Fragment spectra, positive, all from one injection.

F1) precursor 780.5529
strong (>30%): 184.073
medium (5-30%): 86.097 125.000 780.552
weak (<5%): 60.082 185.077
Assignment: Lipid: PC 36:5 (C44H78NO8P, [M+H]+). Elutes at 12.1 min.

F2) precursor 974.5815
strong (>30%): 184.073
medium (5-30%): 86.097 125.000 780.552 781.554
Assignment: Unknown. Elutes at 12.1 min.

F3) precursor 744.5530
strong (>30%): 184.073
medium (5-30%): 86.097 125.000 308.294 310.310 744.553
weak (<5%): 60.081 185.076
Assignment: The ion is C41H79NO8P+. Class: Glycerophospholipids. Confidence 0.99. Elutes at 12.2 min.

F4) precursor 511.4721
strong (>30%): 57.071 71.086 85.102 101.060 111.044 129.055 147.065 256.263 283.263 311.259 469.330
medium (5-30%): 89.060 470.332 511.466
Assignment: The ion is C32H63O4+. Class: Fatty Acyls. Confidence 0.99. Elutes at 12.2 min.

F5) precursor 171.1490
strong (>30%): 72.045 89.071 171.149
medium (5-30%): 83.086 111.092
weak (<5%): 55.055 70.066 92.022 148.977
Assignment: The ion is C9H19N2O+. Possibly formed in the source. Confidence 1.00. Elutes at 12.2 min.

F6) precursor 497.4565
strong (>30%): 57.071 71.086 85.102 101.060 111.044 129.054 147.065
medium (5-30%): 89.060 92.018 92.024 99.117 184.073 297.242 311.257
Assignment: The ion is C31H61O4+. Class: Fatty Acyls. Confidence 0.99. Elutes at 12.2 min.

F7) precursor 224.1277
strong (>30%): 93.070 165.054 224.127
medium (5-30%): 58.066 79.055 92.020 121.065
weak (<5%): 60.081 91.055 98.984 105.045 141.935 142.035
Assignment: The ion is C12H18NO3+. Confidence 1.00. Elutes at 12.2 min.
Possible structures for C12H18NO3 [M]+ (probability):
  tyrosine betaine, C[N+](C)(C)C(Cc1ccc(O)cc1)C(=O)O: 10%
  C[N+](C)(C)CC(OC(=O)O)c1ccccc1 (in silico): 5%
  other: 85%

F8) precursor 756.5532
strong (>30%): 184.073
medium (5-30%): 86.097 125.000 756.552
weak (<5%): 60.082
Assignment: Level 3: PC 34:3 | C42H78NO8P | [M+H]+. Elutes at 12.2 min.

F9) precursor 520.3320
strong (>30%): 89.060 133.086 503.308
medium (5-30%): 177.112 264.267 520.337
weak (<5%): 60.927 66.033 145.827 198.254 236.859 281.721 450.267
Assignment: undecaethylene glycol, OCCOCCOCCOCCOCCOCCOCCOCCOCCOCCOCCO or a close isomer (C22H46O12, [M+NH4]+). Class: Organooxygen compounds. Confidence 0.93. Elutes at 12.3 min.
Possible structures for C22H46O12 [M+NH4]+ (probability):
  undecaethylene glycol, OCCOCCOCCOCCOCCOCCOCCOCCOCCOCCOCCO: 46%
  other: 54%

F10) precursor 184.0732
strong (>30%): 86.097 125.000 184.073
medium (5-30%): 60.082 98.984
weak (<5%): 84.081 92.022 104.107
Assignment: The ion is C5H15NO4P+. Possibly formed in the source. Confidence 1.00. Elutes at 12.3 min.

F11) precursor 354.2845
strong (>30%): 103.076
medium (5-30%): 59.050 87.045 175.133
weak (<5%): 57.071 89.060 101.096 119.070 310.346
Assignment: C17H40NO6+; most likely C17H36O6 as [M+NH4]+. No structure assigned. Class: Organooxygen compounds. Confidence 0.95. Elutes at 12.3 min.
Possible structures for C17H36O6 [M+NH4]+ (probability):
  CCCCOCCOCCOCOCCOCCOCCCC: 42%
  other: 58%

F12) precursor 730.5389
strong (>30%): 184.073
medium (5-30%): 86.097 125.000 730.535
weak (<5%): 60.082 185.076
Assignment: [M+H]+ of PC 32:2, C40H76NO8P (rule-based lipid annotation). Elutes at 12.3 min.

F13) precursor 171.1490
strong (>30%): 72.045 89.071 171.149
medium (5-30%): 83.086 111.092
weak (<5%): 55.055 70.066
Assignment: C9H19N2O+; most likely C9H18N2O as [M+H]+. No structure assigned. Confidence 0.92. Elutes at 12.3 min.
Possible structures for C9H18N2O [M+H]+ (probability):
  3-Cyclohexyl-1,1-dimethylurea, CN(C)C(=O)NC1CCCCC1: 28%
  other: 72%

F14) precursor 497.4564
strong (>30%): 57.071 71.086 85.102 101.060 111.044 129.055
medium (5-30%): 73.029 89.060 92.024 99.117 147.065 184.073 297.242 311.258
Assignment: The ion is C31H61O4+. Class: Fatty Acyls. Confidence 0.99. Elutes at 12.4 min.

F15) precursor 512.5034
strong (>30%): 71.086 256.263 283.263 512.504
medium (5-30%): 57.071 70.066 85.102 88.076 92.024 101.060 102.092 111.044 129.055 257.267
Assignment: The ion is C32H66NO3+. Class: Fatty Acyls. Confidence 0.99. Elutes at 12.4 min.

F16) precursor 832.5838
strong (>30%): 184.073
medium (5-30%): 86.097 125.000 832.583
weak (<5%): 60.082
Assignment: [M+H]+ of PC 40:7, C48H82NO8P (rule-based lipid annotation). Elutes at 12.4 min.

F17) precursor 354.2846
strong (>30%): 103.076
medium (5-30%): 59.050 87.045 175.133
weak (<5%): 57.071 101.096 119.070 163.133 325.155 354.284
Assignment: C17H40NO6+; most likely C17H36O6 as [M+NH4]+. No structure assigned. Class: Organooxygen compounds. Confidence 0.95. Elutes at 12.5 min.
Possible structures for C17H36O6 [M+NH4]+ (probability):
  CCCCOCCOCCOCOCCOCCOCCCC: 42%
  other: 58%

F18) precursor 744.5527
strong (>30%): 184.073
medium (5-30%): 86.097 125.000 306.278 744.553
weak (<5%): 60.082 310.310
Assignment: The ion is C41H79NO8P+. Class: Glycerophospholipids. Confidence 0.99. Elutes at 12.5 min.

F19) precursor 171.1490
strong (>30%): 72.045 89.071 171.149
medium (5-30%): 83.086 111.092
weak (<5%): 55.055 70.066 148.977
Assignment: C9H19N2O+; most likely C9H18N2O as [M+H]+. No structure assigned. Confidence 0.92. Elutes at 12.5 min.
Possible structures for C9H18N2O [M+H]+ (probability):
  3-Cyclohexyl-1,1-dimethylurea, CN(C)C(=O)NC1CCCCC1: 28%
  other: 72%

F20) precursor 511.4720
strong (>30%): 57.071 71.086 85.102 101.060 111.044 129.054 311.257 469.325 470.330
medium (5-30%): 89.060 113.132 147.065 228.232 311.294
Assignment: The ion is C32H63O4+. Class: Fatty Acyls. Confidence 0.99. Elutes at 12.5 min.

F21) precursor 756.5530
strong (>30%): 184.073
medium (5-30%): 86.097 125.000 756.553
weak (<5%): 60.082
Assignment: Lipid: PC 34:3 (C42H78NO8P, [M+H]+). Elutes at 12.5 min.

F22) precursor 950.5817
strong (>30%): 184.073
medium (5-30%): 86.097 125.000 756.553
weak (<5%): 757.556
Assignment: No annotation. Elutes at 12.5 min.

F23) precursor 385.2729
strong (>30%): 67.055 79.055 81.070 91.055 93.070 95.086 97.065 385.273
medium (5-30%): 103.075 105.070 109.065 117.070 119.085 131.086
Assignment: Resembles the [M+H]+ spectrum of 21-hydroxyprogesterone64-85-7 (CC12CCC(=O)C=C1CCC1C2CCC2(C)C(C(=O)CO)CCC12, m/z 331.2268); the precursor differs by +C4H6. Likely C25H36O3, observed as [M+H]+. Treat the relationship as a lead only. Elutes at 12.5 min.

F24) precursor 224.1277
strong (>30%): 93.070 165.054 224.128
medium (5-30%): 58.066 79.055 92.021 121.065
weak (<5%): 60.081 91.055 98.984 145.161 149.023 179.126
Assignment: The ion is C12H18NO3+. Confidence 1.00. Elutes at 12.5 min.
Possible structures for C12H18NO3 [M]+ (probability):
  tyrosine betaine, C[N+](C)(C)C(Cc1ccc(O)cc1)C(=O)O: 10%
  C[N+](C)(C)CC(OC(=O)O)c1ccccc1 (in silico): 5%
  other: 85%

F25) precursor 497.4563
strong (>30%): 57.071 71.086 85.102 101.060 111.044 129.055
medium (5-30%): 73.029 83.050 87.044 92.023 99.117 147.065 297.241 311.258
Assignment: The ion is C31H61O4+. Class: Fatty Acyls. Confidence 0.99. Elutes at 12.5 min.

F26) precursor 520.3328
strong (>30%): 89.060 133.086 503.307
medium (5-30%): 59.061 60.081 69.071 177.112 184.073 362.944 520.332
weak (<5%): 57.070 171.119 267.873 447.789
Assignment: undecaethylene glycol, OCCOCCOCCOCCOCCOCCOCCOCCOCCOCCOCCO or a close isomer (C22H46O12, [M+NH4]+). Class: Organooxygen compounds. Confidence 0.92. Elutes at 12.6 min.
Possible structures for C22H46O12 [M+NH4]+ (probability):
  undecaethylene glycol, OCCOCCOCCOCCOCCOCCOCCOCCOCCOCCOCCO: 46%
  other: 54%

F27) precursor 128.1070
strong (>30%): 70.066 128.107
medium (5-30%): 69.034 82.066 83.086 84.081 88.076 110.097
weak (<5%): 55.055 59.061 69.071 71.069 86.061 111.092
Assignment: The ion is C7H14NO+. Confidence 0.99. Elutes at 12.6 min.

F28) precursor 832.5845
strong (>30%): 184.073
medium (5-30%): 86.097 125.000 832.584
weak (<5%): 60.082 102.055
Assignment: Lipid: PC 40:7 (C48H82NO8P, [M+H]+). Only the total of carbons and double bonds is known. Elutes at 12.6 min.

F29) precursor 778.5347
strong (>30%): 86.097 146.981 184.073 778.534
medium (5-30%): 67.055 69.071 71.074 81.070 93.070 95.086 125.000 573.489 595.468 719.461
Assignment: C42H78NNaO8P+; most likely C42H78NO8P as [M+Na]+. No structure assigned. Class: Glycerophospholipids. Confidence 0.96. Elutes at 12.6 min.

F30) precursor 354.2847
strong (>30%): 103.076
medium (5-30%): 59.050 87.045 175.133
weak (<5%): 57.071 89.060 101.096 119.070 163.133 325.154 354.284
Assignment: C17H40NO6+; most likely C17H36O6 as [M+NH4]+. No structure assigned. Class: Organooxygen compounds. Confidence 0.95. Elutes at 12.6 min.
Possible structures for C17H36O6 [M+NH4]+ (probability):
  CCCCOCCOCCOCOCCOCCOCCCC: 42%
  other: 58%

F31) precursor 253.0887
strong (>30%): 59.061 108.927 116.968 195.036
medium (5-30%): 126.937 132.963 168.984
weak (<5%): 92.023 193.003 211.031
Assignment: Not annotated. Elutes at 12.6 min.

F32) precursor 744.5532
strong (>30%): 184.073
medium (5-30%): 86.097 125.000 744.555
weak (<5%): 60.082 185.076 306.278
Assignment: The ion is C41H79NO8P+. Class: Glycerophospholipids. Confidence 0.99. Elutes at 12.6 min.

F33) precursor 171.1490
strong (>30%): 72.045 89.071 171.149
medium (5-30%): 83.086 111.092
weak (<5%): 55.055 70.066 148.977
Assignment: C9H19N2O+; most likely C9H18N2O as [M+H]+. No structure assigned. Confidence 0.92. Elutes at 12.7 min.
Possible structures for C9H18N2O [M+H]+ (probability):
  3-Cyclohexyl-1,1-dimethylurea, CN(C)C(=O)NC1CCCCC1: 28%
  other: 72%

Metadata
Species: Homo sapiens
Mass spectrometer: Q-Exactive MS
Study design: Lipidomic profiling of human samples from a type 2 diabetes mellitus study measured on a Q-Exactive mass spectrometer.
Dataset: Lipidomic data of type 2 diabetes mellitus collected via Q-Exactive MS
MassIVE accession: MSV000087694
